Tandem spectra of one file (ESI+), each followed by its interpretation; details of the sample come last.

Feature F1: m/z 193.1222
strong (>30%): 109.065 [C7H9O+ (C5H8O lost)] 135.080 [C9H11O+ (C3H6O lost)] 175.112 [C12H15O+ (H2O lost)]
medium (5-30%): 79.055 [C6H7+ (C6H10O2 lost)] 81.070 [C6H9+ (C6H8O2 lost)] 85.065 [C5H9O+ (C7H8O lost)] 91.055 [C7H7+ (C5H10O2 lost)] 93.070 [C7H9+ (C5H8O2 lost)] 95.086 [C7H11+ (C5H6O2 lost)] 105.070 [C8H9+ (C4H8O2 lost)] 107.086 [C8H11+ (C4H6O2 lost)] 109.101 [C8H13+ (C4H4O2 lost)] 111.044 [C6H7O2+ (C6H10 lost)] 119.086 [C9H11+ (C3H6O2 lost)] 123.081 133.065 [C9H9O+ (C3H8O lost)] 133.101 147.080 [C10H11O+ (C2H6O lost)] 147.117 [C11H15+ (CH2O2 lost)] 151.075 [C9H11O2+ (C3H6 lost)] 151.112 [C10H15O+ (C2H2O lost)] 157.101 [C12H13+ (2 H2O lost)] 165.091 [C10H13O2+ (C2H4 lost)] 175.076 193.122 [C12H17O2+ (precursor)]
weak (<5%): 95.050 109.029 121.065 121.101 123.117 131.085 137.060 137.096 142.078 160.088 165.127 [C11H17O+ (CO lost)]
Result: Ion formula C12H17O2+; adduct and structure open. Estimated probability 1.00. RT 5.3 min.

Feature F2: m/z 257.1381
strong (>30%): 95.086 [C7H11+ (C6H10O5 lost)] 109.065 [C7H9O+ (C6H12O4 lost)] 111.044 [C6H7O2+ (C7H14O3 lost)] 123.081 135.080 [C9H11O+ (C4H10O4 lost)] 137.096 139.075 [C8H11O2+ (C5H10O3 lost)] 147.080 [C10H11O+ (C3H10O4 lost)] 165.091 [C10H13O2+ (C3H8O3 lost)] 179.107 [C11H15O2+ (C2H6O3 lost)] 181.086 [C10H13O3+ (C3H8O2 lost)] 193.122 [C12H17O2+ (CH2O2 + H2O lost)]
medium (5-30%): 93.070 [C7H9+ (C6H12O5 lost)] 97.065 [C6H9O+ (C7H12O4 lost)] 101.060 [C5H9O2+ (C8H12O3 lost)] 107.086 [C8H11+ (C5H10O5 lost)] 109.101 [C8H13+ (C5H8O5 lost)] 111.081 [C7H11O+ (C6H10O4 lost)] 113.060 [C6H9O2+ (C7H12O3 lost)] 113.096 [C7H13O+ (C6H8O4 lost)] 119.086 [C9H11+ (C4H10O5 lost)] 121.101 129.091 [C7H13O2+ (C6H8O3 lost)] 133.101 139.112 [C9H15O+ (C4H6O4 lost)] 151.075 [C9H11O2+ (C4H10O3 lost)] 151.112 [C10H15O+ (C3H6O4 lost)] 155.107 [C9H15O2+ (C4H6O3 lost)] 161.096 [C11H13O+ (C2H8O4 lost)] 165.055 175.112 [C12H15O+ (CH6O4 lost)] 197.117 [C11H17O3+ (C2H4O2 lost)] 211.132 [C12H19O3+ (CH2O2 lost)] 221.117 [C13H17O3+ (2 H2O lost)] 225.076 239.128 [C13H19O4+ (H2O lost)]
Result: Ion formula C13H21O5+; adduct and structure open. Estimated probability 1.00. RT 5.3 min.

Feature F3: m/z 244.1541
strong (>30%): 99.044 [C5H7O2+ (C7H15NO2 lost)] 111.081 [C7H11O+ (C5H11NO3 lost)] 113.060 [C6H9O2+ (C6H13NO2 lost)] 209.117 [C12H17O3+ (H2O + NH3 lost)] 227.128 [C12H19O4+ (NH3 lost)]
medium (5-30%): 97.065 [C6H9O+ (C6H13NO3 lost)] 121.101 149.096 [C10H13O+ (C2H9NO3 lost)] 163.112 [C11H15O+ (CH7NO3 lost)] 169.086 [C9H13O3+ (C3H9NO lost)] 181.122 [C11H17O2+ (CH5NO2 lost)] 191.106 [C12H15O2+ (2 H2O + NH3 lost)] 244.154 [C12H22NO4+ (precursor)]
weak (<5%): 107.086 119.086 123.081 135.117 145.101
Result: Ion formula C12H22NO4+; adduct and structure open. Estimated probability 1.00. RT 5.3 min.

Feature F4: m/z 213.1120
strong (>30%): 135.080 [C9H11O+ (C2H6O3 lost)] 163.075 [C10H11O2+ (CH6O2 lost)]
medium (5-30%): 93.070 [C7H9+ (C4H8O4 lost)] 95.086 [C7H11+ (C4H6O4 lost)] 97.065 [C6H9O+ (C5H8O3 lost)] 99.044 [C5H7O2+ (C6H10O2 lost)] 107.086 [C8H11+ (C3H6O4 lost)] 109.065 [C7H9O+ (C4H8O3 lost)] 111.044 [C6H7O2+ (C5H10O2 lost)] 111.081 [C7H11O+ (C4H6O3 lost)] 115.076 [C6H11O2+ (C5H6O2 lost)] 121.065 [C8H9O+ (C3H8O3 lost)] 121.101 125.096 131.086 [C10H11+ (CH6O4 lost)] 139.075 [C8H11O2+ (C3H6O2 lost)] 149.096 [C10H13O+ (CH2O2 + H2O lost)] 153.091 [C9H13O2+ (C2H4O2 lost)] 167.107 [C10H15O2+ (CH2O2 lost)] 177.091 [C11H13O2+ (2 H2O lost)] 195.101 [C11H15O3+ (H2O lost)] 213.111 [C11H17O4+ (precursor)]
weak (<5%): 79.055 [C6H7+ (C5H10O4 lost)] 81.070 83.013 85.029 91.055 95.050 101.024 109.101 123.081 137.060 137.096 139.112 151.112 [C10H15O+ (CH2O3 lost)] 181.086 [C10H13O3+ (CH4O lost)]
Result: Ion formula C11H17O4+; adduct and structure open. Estimated probability 1.00. RT 5.3 min.

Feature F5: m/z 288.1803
strong (>30%): 107.086 [C8H11+ (C6H15NO5 lost)] 109.065 [C7H9O+ (C7H17NO4 lost)] 111.044 [C6H7O2+ (C8H19NO3 lost)] 121.101 123.081 127.075 [C7H11O2+ (C7H15NO3 lost)] 147.117 [C11H15+ (C3H11NO5 lost)] 165.127 [C11H17O+ (C3H9NO4 lost)] 175.075 [C11H11O2+ (C3H15NO3 lost)] 189.127 [C13H17O+ (CH9NO4 lost)] 193.086 [C11H13O3+ (C3H13NO2 lost)] 195.102 [C11H15O3+ (C3H11NO2 lost)] 207.138 [C13H19O2+ (CH7NO3 lost)] 211.096 [C11H15O4+ (C3H11NO lost)] 217.122 [C14H17O2+ (H9NO3 lost)] 225.148 [C13H21O3+ (CH5NO2 lost)] 235.133 [C14H19O3+ (2 H2O + NH3 lost)] 253.144 [C14H21O4+ (H2O + NH3 lost)] 271.154 [C14H23O5+ (NH3 lost)]
medium (5-30%): 95.086 [C7H11+ (C7H15NO5 lost)] 101.060 [C5H9O2+ (C9H17NO3 lost)] 113.060 [C6H9O2+ (C8H17NO3 lost)] 125.096 147.080 [C10H11O+ (C4H15NO4 lost)] 149.096 [C10H13O+ (C4H13NO4 lost)] 165.091 167.107 [C10H15O2+ (C4H11NO3 lost)] 175.112 [C12H15O+ (C2H11NO4 lost)] 177.091 [C11H13O2+ (C3H13NO3 lost)] 183.102 [C10H15O3+ (C4H11NO2 lost)] 193.122 [C12H17O2+ (C2H9NO3 lost)] 212.143 213.112 [C11H17O4+ (C3H9NO lost)] 225.113 [C12H17O4+ (C2H9NO lost)] 253.108 271.118
Result: Ion formula C14H26NO5+; adduct and structure open. Estimated probability 1.00. RT 5.3 min.

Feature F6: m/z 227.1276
strong (>30%): 99.044 [C5H7O2+ (C7H12O2 lost)] 111.081 [C7H11O+ (C5H8O3 lost)] 113.060 [C6H9O2+ (C6H10O2 lost)] 121.101 149.096 [C10H13O+ (C2H6O3 lost)] 163.112 [C11H15O+ (CH2O2 + H2O lost)] 191.107 [C12H15O2+ (2 H2O lost)] 209.117 [C12H17O3+ (H2O lost)]
medium (5-30%): 81.070 [C6H9+ (C6H10O4 lost)] 83.050 [C5H7O+ (C7H12O3 lost)] 93.070 [C7H9+ (C5H10O4 lost)] 95.050 [C6H7O+ (C6H12O3 lost)] 95.086 [C7H11+ (C5H8O4 lost)] 97.065 [C6H9O+ (C6H10O3 lost)] 105.070 [C8H9+ (C4H10O4 lost)] 107.086 [C8H11+ (C4H8O4 lost)] 109.065 [C7H9O+ (C5H10O3 lost)] 111.044 [C6H7O2+ (C6H12O2 lost)] 119.086 [C9H11+ (C3H8O4 lost)] 121.065 [C8H9O+ (C4H10O3 lost)] 123.081 125.060 [C7H9O2+ (C5H10O2 lost)] 125.096 131.086 [C10H11+ (C2H8O4 lost)] 135.080 [C9H11O+ (C3H8O3 lost)] 135.117 145.101 [C11H13+ (CH6O4 lost)] 151.075 [C9H11O2+ (C3H8O2 lost)] 153.055 [C8H9O3+ (C4H10O lost)] 167.070 [C9H11O3+ (C3H8O lost)] 167.107 [C10H15O2+ (C2H4O2 lost)] 169.086 [C9H13O3+ (C3H6O lost)] 173.096 [C12H13O+ (3 H2O lost)] 177.091 [C11H13O2+ (CH6O2 lost)] 181.122 [C11H17O2+ (CH2O2 lost)] 227.126 [C12H19O4+ (precursor)]
Result: Ion formula C12H19O4+; adduct and structure open. Estimated probability 1.00. RT 5.3 min.

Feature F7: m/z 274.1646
strong (>30%): 99.044 [C5H7O2+ (C8H17NO3 lost)] 109.065 [C7H9O+ (C6H15NO4 lost)] 111.044 [C6H7O2+ (C7H17NO3 lost)] 113.060 [C6H9O2+ (C7H15NO3 lost)] 135.080 [C9H11O+ (C4H13NO4 lost)] 175.112 [C12H15O+ (CH9NO4 lost)] 181.086 [C10H13O3+ (C3H11NO2 lost)] 193.122 [C12H17O2+ (CH7NO3 lost)] 211.133 [C12H19O3+ (CH5NO2 lost)] 221.117 [C13H17O3+ (2 H2O + NH3 lost)] 239.128 [C13H19O4+ (H2O + NH3 lost)] 257.138 [C13H21O5+ (NH3 lost)]
medium (5-30%): 85.029 [C4H5O2+ (C9H19NO3 lost)] 97.065 [C6H9O+ (C7H15NO4 lost)] 101.060 [C5H9O2+ (C8H15NO3 lost)] 107.086 [C8H11+ (C5H13NO5 lost)] 111.081 [C7H11O+ (C6H13NO4 lost)] 115.076 [C6H11O2+ (C7H13NO3 lost)] 119.086 [C9H11+ (C4H13NO5 lost)] 121.101 123.081 123.117 133.101 137.096 147.117 [C11H15+ (C2H9NO5 lost)] 151.112 [C10H15O+ (C3H9NO4 lost)] 153.091 [C9H13O2+ (C4H11NO3 lost)] 161.096 [C11H13O+ (C2H11NO4 lost)] 169.086 [C9H13O3+ (C4H11NO2 lost)] 169.122 [C10H17O2+ (C3H7NO3 lost)] 179.070 [C10H11O3+ (C3H13NO2 lost)] 179.107 [C11H15O2+ (C2H9NO3 lost)] 200.128 [C10H18NO3+ (C3H6O2 lost)] 203.107 [C13H15O2+ (H9NO3 lost)] 207.101 [C12H15O3+ (CH9NO2 lost)] 211.060
Result: Ion formula C13H24NO5+; adduct and structure open. Estimated probability 1.00. RT 5.3 min.

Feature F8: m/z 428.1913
strong (>30%): 273.112 287.128 [C17H19O4+ (C3H11NO5 lost)] 301.143 [C18H21O4+ (C2H9NO5 lost)] 315.123 [C18H19O5+ (C2H11NO4 lost)] 329.138 [C19H21O5+ (CH9NO4 lost)] 333.133 [C18H21O6+ (C2H9NO3 lost)] 347.149 [C19H23O6+ (CH7NO3 lost)] 361.128 [C19H21O7+ (CH9NO2 lost)] 365.159 [C19H25O7+ (CH5NO2 lost)] 375.143 [C20H23O7+ (2 H2O + NH3 lost)] 393.154 [C20H25O8+ (H2O + NH3 lost)] 411.168
medium (5-30%): 109.065 [C7H9O+] 135.081 [C9H11O+] 161.096 [C11H13O+] 227.106 [C15H15O2+] 229.122 [C15H17O2+ (C5H13NO7 lost)] 231.102 [C14H15O3+ (C6H15NO6 lost)] 241.123 245.117 [C15H17O3+ (C5H13NO6 lost)] 255.102 269.117 [C17H17O3+ (C3H13NO6 lost)] 283.133 [C18H19O3+ (C2H11NO6 lost)] 297.112 [C18H17O4+ (C2H13NO5 lost)] 301.107 [C17H17O5+ (C3H13NO4 lost)] 305.138 [C17H21O5+ (C3H9NO4 lost)] 319.117 [C17H19O6+ (C3H11NO3 lost)] 319.154 [C18H23O5+ (C2H7NO4 lost)] 343.117 [C19H19O6+ (CH11NO3 lost)] 347.112 351.144 [C18H23O7+ (C2H7NO2 lost)] 357.132 375.182 379.140 [C19H23O8+ (CH7NO lost)] 393.115 428.190 [C20H30NO9+ (precursor)]
Result: C20H30NO9+; most likely C20H26O9 as [M+NH4]+. No structure assigned. Estimated probability 0.98. RT 5.3 min.

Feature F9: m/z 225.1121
strong (>30%): 109.065 [C7H9O+ (C5H8O3 lost)] 119.086 [C9H11+ (C3H6O4 lost)] 123.081 137.096 155.070 [C8H11O3+ (C4H6O lost)] 165.091 [C10H13O2+ (C2H4O2 lost)] 179.107 [C11H15O2+ (CH2O2 lost)] 207.102 [C12H15O3+ (H2O lost)] 225.112 [C12H17O4+ (precursor)]
medium (5-30%): 81.070 [C6H9+ (C6H8O4 lost)] 93.070 [C7H9+ (C5H8O4 lost)] 95.050 [C6H7O+ (C6H10O3 lost)] 95.086 [C7H11+ (C5H6O4 lost)] 97.065 [C6H9O+ (C6H8O3 lost)] 99.044 [C5H7O2+ (C7H10O2 lost)] 105.070 [C8H9+ (C4H8O4 lost)] 107.086 [C8H11+ (C4H6O4 lost)] 109.101 [C8H13+ (C4H4O4 lost)] 111.044 [C6H7O2+ (C6H10O2 lost)] 113.060 [C6H9O2+ (C6H8O2 lost)] 121.065 [C8H9O+ (C4H8O3 lost)] 121.101 133.101 137.060 [C8H9O2+ (C4H8O2 lost)] 147.080 [C10H11O+ (C2H6O3 lost)] 147.117 [C11H15+ (CH2O4 lost)] 149.096 [C10H13O+ (C2H4O3 lost)] 151.075 [C9H11O2+ (C3H6O2 lost)] 161.096 [C11H13O+ (CH2O2 + H2O lost)] 161.132 165.127 167.070 [C9H11O3+ (C3H6O lost)] 183.102 [C10H15O3+ (C2H2O lost)] 189.091 [C12H13O2+ (2 H2O lost)] 189.127 207.138
Result: Ion formula C12H17O4+; adduct and structure open. Estimated probability 1.00. RT 5.3 min.

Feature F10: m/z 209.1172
strong (>30%): 93.070 [C7H9+ (C5H8O3 lost)] 99.044 [C5H7O2+ (C7H10O lost)] 107.086 [C8H11+ (C4H6O3 lost)] 113.060 [C6H9O2+ (C6H8O lost)] 121.065 [C8H9O+ (C4H8O2 lost)] 121.101 135.081 [C9H11O+ (C3H6O2 lost)] 135.117 145.101 [C11H13+ (CH2O2 + H2O lost)] 149.096 [C10H13O+ (C2H4O2 lost)] 163.112 [C11H15O+ (CH2O2 lost)] 191.107 [C12H15O2+ (H2O lost)] 209.117 [C12H17O3+ (precursor)]
medium (5-30%): 79.055 [C6H7+ (C6H10O3 lost)] 91.055 [C7H7+ (C5H10O3 lost)] 95.050 [C6H7O+ (C6H10O2 lost)] 95.086 [C7H11+ (C5H6O3 lost)] 97.065 [C6H9O+ (C6H8O2 lost)] 105.070 [C8H9+ (C4H8O3 lost)] 109.065 [C7H9O+ (C5H8O2 lost)] 111.044 [C6H7O2+ (C6H10O lost)] 111.081 [C7H11O+ (C5H6O2 lost)] 119.086 [C9H11+ (C3H6O3 lost)] 123.081 131.086 [C10H11+ (C2H6O3 lost)] 133.101 139.112 [C9H15O+ (C3H2O2 lost)] 149.060 [C9H9O2+ (C3H8O lost)] 151.075 [C9H11O2+ (C3H6O lost)] 163.075 [C10H11O2+ (C2H6O lost)] 167.107 [C10H15O2+ (C2H2O lost)] 173.096 [C12H13O+ (2 H2O lost)] 177.055 177.091 [C11H13O2+ (CH4O lost)] 191.070 191.143
Result: Ion formula C12H17O3+; adduct and structure open. Estimated probability 0.99. RT 5.3 min.

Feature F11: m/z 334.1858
strong (>30%): 97.065 [C6H9O+] 99.044 [C5H7O2+] 101.060 [C5H9O2+] 109.065 [C7H9O+] 111.044 [C6H7O2+] 111.081 [C7H11O+] 113.060 [C6H9O2+] 115.076 [C6H11O2+] 123.081 131.070 [C6H11O3+] 169.086 [C9H13O3+ (C6H15NO4 lost)] 185.081 [C9H13O4+ (C6H15NO3 lost)] 239.128 [C13H19O4+ (C2H9NO3 lost)]
medium (5-30%): 81.070 [C6H9+] 85.065 [C5H9O+] 93.070 [C7H9+] 95.050 [C6H7O+] 95.086 [C7H11+] 107.086 [C8H11+] 109.101 [C8H13+] 121.101 125.060 [C7H9O2+] 127.076 [C7H11O2+] 135.081 [C9H11O+ (C6H17NO6 lost)] 137.096 139.075 [C8H11O2+ (C7H17NO5 lost)] 153.091 [C9H13O2+ (C6H15NO5 lost)] 165.091 [C10H13O2+ (C5H15NO5 lost)] 167.070 [C9H11O3+ (C6H17NO4 lost)] 175.112 [C12H15O+ (C3H13NO6 lost)] 179.107 [C11H15O2+ (C4H13NO5 lost)] 193.122 [C12H17O2+ (C3H11NO5 lost)] 211.133 [C12H19O3+ (C3H9NO4 lost)] 221.117 [C13H17O3+ (C2H11NO4 lost)] 239.091 [C12H15O5+ (C3H13NO2 lost)] 299.149 [C15H23O6+ (H2O + NH3 lost)]
Result: Ion formula C15H28NO7+; adduct and structure open. Estimated probability 0.98. RT 5.3 min.

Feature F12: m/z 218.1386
strong (>30%): 123.081 151.075 [C9H11O2+ (CH9NO2 lost)] 155.107 [C9H15O2+ (CH5NO2 lost)]
medium (5-30%): 81.070 [C6H9+ (C4H11NO4 lost)] 95.086 [C7H11+ (C3H9NO4 lost)] 141.091 [C8H13O2+ (C2H7NO2 lost)] 169.086 [C9H13O3+ (CH7NO lost)] 183.102 [C10H15O3+ (H2O + NH3 lost)] 187.096 [C9H15O4+ (CH5N lost)] 201.112 [C10H17O4+ (NH3 lost)]
weak (<5%): 97.065 99.044 105.070 107.086 109.065 133.065
Result: Ion formula C10H20NO4+; adduct and structure open. Estimated probability 1.00. RT 5.3 min.

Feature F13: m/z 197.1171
strong (>30%): 109.101 [C8H13+ (C3H4O3 lost)] 121.065 [C8H9O+ (C3H8O2 lost)] 137.096
medium (5-30%): 81.070 [C6H9+ (C5H8O3 lost)] 93.070 [C7H9+ (C4H8O3 lost)] 95.086 [C7H11+ (C4H6O3 lost)] 107.086 [C8H11+ (C3H6O3 lost)] 109.065 [C7H9O+ (C4H8O2 lost)] 119.086 [C9H11+ (C2H6O3 lost)] 123.081 133.101 137.060 [C8H9O2+ (C3H8O lost)] 139.075 [C8H11O2+ (C3H6O lost)] 151.112 [C10H15O+ (CH2O2 lost)] 155.107 [C9H15O2+ (C2H2O lost)] 161.096 [C11H13O+ (2 H2O lost)] 179.107 [C11H15O2+ (H2O lost)] 197.117 [C11H17O3+ (precursor)]
weak (<5%): 85.065 91.055 95.050 [C6H7O+ (C5H10O2 lost)] 97.065 105.070 111.081 113.060 121.101 151.075 165.091
Result: Ion formula C11H17O3+; adduct and structure open. Estimated probability 0.99. RT 5.3 min.

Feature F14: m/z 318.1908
strong (>30%): 97.065 [C6H9O+] 109.065 [C7H9O+] 109.101 [C8H13+] 113.060 [C6H9O2+] 123.081 139.075 [C8H11O2+ (C7H17NO4 lost)] 155.070 [C8H11O3+ (C7H17NO3 lost)] 167.143 [C11H19O+ (C4H9NO5 lost)] 177.127 [C12H17O+ (C3H11NO5 lost)] 195.138 [C12H19O2+ (C3H9NO4 lost)] 219.138 [C14H19O2+ (CH9NO4 lost)] 237.148 [C14H21O3+ (CH7NO3 lost)] 247.133 [C15H19O3+ (H9NO3 lost)] 255.159 [C14H23O4+ (CH5NO2 lost)] 265.143 [C15H21O4+ (2 H2O + NH3 lost)] 283.118 283.154 [C15H23O5+ (H2O + NH3 lost)] 301.164 [C15H25O6+ (NH3 lost)]
medium (5-30%): 95.086 [C7H11+] 99.044 [C5H7O2+] 101.060 [C5H9O2+] 107.086 [C8H11+] 111.044 [C6H7O2+] 111.081 [C7H11O+] 121.065 [C8H9O+ (C7H19NO5 lost)] 121.101 137.096 151.112 [C10H15O+ (C5H13NO5 lost)] 159.117 [C12H15+ (C3H13NO6 lost)] 161.096 [C11H13O+ (C4H15NO5 lost)] 169.086 [C9H13O3+ (C6H15NO3 lost)] 179.107 183.102 [C10H15O3+ (C5H13NO3 lost)] 205.086 [C12H13O3+ (C3H15NO3 lost)] 209.153 [C13H21O2+ (C2H7NO4 lost)] 223.097 [C12H15O4+ (C3H13NO2 lost)]
Result: Ion formula C15H28NO6+; adduct and structure open. Estimated probability 0.99. RT 5.3 min.

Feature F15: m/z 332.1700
strong (>30%): 109.065 [C7H9O+] 111.044 [C6H7O2+] 169.086 [C9H13O3+ (C6H13NO4 lost)] 191.107 [C12H15O2+ (C3H11NO5 lost)] 237.112 [C13H17O4+ (C2H9NO3 lost)]
medium (5-30%): 97.065 [C6H9O+] 101.060 [C5H9O2+] 107.086 [C8H11+] 111.081 [C7H11O+] 113.060 [C6H9O2+] 121.101 123.081 127.075 [C7H11O2+] 135.080 [C9H11O+ (C6H15NO6 lost)] 139.112 [C9H15O+ (C6H11NO6 lost)] 145.101 [C11H13+ (C4H13NO7 lost)] 149.096 [C10H13O+ (C5H13NO6 lost)] 163.112 [C11H15O+ (C4H11NO6 lost)] 167.107 [C10H15O2+ (C5H11NO5 lost)] 173.096 [C12H13O+ (C3H13NO6 lost)] 177.091 [C11H13O2+ (C4H13NO5 lost)] 195.101 [C11H15O3+ (C4H11NO4 lost)] 201.091 [C13H13O2+ (C2H13NO5 lost)] 209.117 [C12H17O3+ (C3H9NO4 lost)] 219.102 [C13H15O3+ (C2H11NO4 lost)] 227.128 [C12H19O4+ (C3H7NO3 lost)] 251.128 [C14H19O4+ (CH7NO3 lost)] 255.122 [C13H19O5+ (C2H7NO2 lost)] 265.107 [C14H17O5+ (CH9NO2 lost)] 269.138 [C14H21O5+ (CH5NO2 lost)] 279.123 [C15H19O5+ (2 H2O + NH3 lost)] 279.159 283.117 [C14H19O6+ (CH7NO lost)] 297.133 [C15H21O6+ (H2O + NH3 lost)] 297.169 315.144 [C15H23O7+ (NH3 lost)]
Result: C15H26NO7+; most likely C15H22O7 as [M+NH4]+. No structure assigned. Estimated probability 0.98. RT 5.3 min.

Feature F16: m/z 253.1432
strong (>30%): 107.086 [C8H11+ (C6H10O4 lost)] 109.065 [C7H9O+ (C7H12O3 lost)] 111.044 [C6H7O2+ (C8H14O2 lost)] 113.060 [C6H9O2+ (C8H12O2 lost)] 115.076 [C6H11O2+ (C8H10O2 lost)] 119.086 [C9H11+ (C5H10O4 lost)] 123.081 133.101 135.080 [C9H11O+ (C5H10O3 lost)] 147.081 [C10H11O+ (C4H10O3 lost)] 147.117 [C11H15+ (C3H6O4 lost)] 149.096 [C10H13O+ (C4H8O3 lost)] 151.075 [C9H11O2+ (C5H10O2 lost)] 153.091 [C9H13O2+ (C5H8O2 lost)] 161.096 [C11H13O+ (C3H8O3 lost)] 175.076 [C11H11O2+ (C3H10O2 lost)] 175.112 [C12H15O+ (C2H6O3 lost)] 177.091 [C11H13O2+ (C3H8O2 lost)] 189.127 [C13H17O+ (CH2O2 + H2O lost)] 193.086 [C11H13O3+ (C3H8O lost)] 193.122 [C12H17O2+ (C2H4O2 lost)] 195.102 [C11H15O3+ (C3H6O lost)] 207.138 [C13H19O2+ (CH2O2 lost)] 217.122 [C14H17O2+ (2 H2O lost)] 235.133 [C14H19O3+ (H2O lost)] 253.144 [C14H21O4+ (precursor)]
medium (5-30%): 93.070 [C7H9+ (C7H12O4 lost)] 95.086 [C7H11+ (C7H10O4 lost)] 97.065 [C6H9O+ (C8H12O3 lost)] 105.070 [C8H9+ (C6H12O4 lost)] 111.081 [C7H11O+ (C7H10O3 lost)] 121.101 137.096 165.091 [C10H13O2+ (C4H8O2 lost)] 207.101 [C12H15O3+ (C2H6O lost)] 235.097
Result: Ion formula C14H21O4+; adduct and structure open. Estimated probability 0.99. RT 5.3 min.

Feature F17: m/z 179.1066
strong (>30%): 121.065 [C8H9O+ (C3H6O lost)] 137.096 179.107 [C11H15O2+ (precursor)]
medium (5-30%): 91.055 [C7H7+ (C4H8O2 lost)] 93.070 [C7H9+ (C4H6O2 lost)] 95.050 [C6H7O+ (C5H8O lost)] 95.086 [C7H11+ (C4H4O2 lost)] 99.044 [C5H7O2+ (C6H8 lost)] 105.070 [C8H9+ (C3H6O2 lost)] 107.086 [C8H11+ (C3H4O2 lost)] 109.065 [C7H9O+ (C4H6O lost)] 109.101 [C8H13+ (C3H2O2 lost)] 119.086 [C9H11+ (C2H4O2 lost)] 121.101 133.101 136.088 151.112 [C10H15O+ (CO lost)] 161.096 [C11H13O+ (H2O lost)]
weak (<5%): 79.055 81.070 [C6H9+ (C5H6O2 lost)] 85.065 119.049 123.081 123.117 133.065 [C9H9O+ (C2H6O lost)] 135.080 137.060 [C8H9O2+ (C3H6 lost)] 143.085 [C11H11+ (2 H2O lost)] 147.080 151.075 [C9H11O2+ (C2H4 lost)] 161.060 161.132
Result: Ion formula C11H15O2+; adduct and structure open. Likely class: Organooxygen compounds. Estimated probability 1.00. RT 5.3 min.

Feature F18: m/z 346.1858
strong (>30%): 97.065 [C6H9O+] 99.045 [C5H7O2+] 107.086 [C8H11+] 109.065 [C7H9O+] 109.101 [C8H13+] 111.044 [C6H7O2+] 111.081 [C7H11O+] 113.060 [C6H9O2+] 121.101 123.081 125.060 [C7H9O2+] 127.076 [C7H11O2+] 139.075 [C8H11O2+] 149.096 [C10H13O+ (C6H15NO6 lost)] 165.091 [C10H13O2+ (C6H15NO5 lost)] 167.070 [C9H11O3+ (C7H17NO4 lost)] 167.107 [C10H15O2+ (C6H13NO5 lost)] 169.086 [C9H13O3+ (C7H15NO4 lost)] 179.106 [C11H15O2+ (C5H13NO5 lost)] 205.122 [C13H17O2+ (C3H11NO5 lost)] 225.112 [C12H17O4+ (C4H11NO3 lost)] 233.117 [C14H17O3+ (C2H11NO4 lost)] 251.128 [C14H19O4+ (C2H9NO3 lost)] 265.144 [C15H21O4+ (CH7NO3 lost)] 269.138 [C14H21O5+ (C2H7NO2 lost)] 275.164 283.154 [C15H23O5+ (CH5NO2 lost)] 293.138 [C16H21O5+ (2 H2O + NH3 lost)] 293.175 300.232 311.112 311.149 [C16H23O6+ (H2O + NH3 lost)] 311.185 329.159 [C16H25O7+ (NH3 lost)]
medium (5-30%): 95.086 [C7H11+] 265.180
Result: C16H28NO7+; most likely C16H24O7 as [M+NH4]+. No structure assigned. Estimated probability 0.97. RT 5.4 min.

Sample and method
Source given for the study: environmental samples
Instrument: Q Exactive
Run details: material: seawater dissolved organic matter; setting: California Current Ecosystem, open ocean; extract: solid-phase extraction, PPL cartridge
Study: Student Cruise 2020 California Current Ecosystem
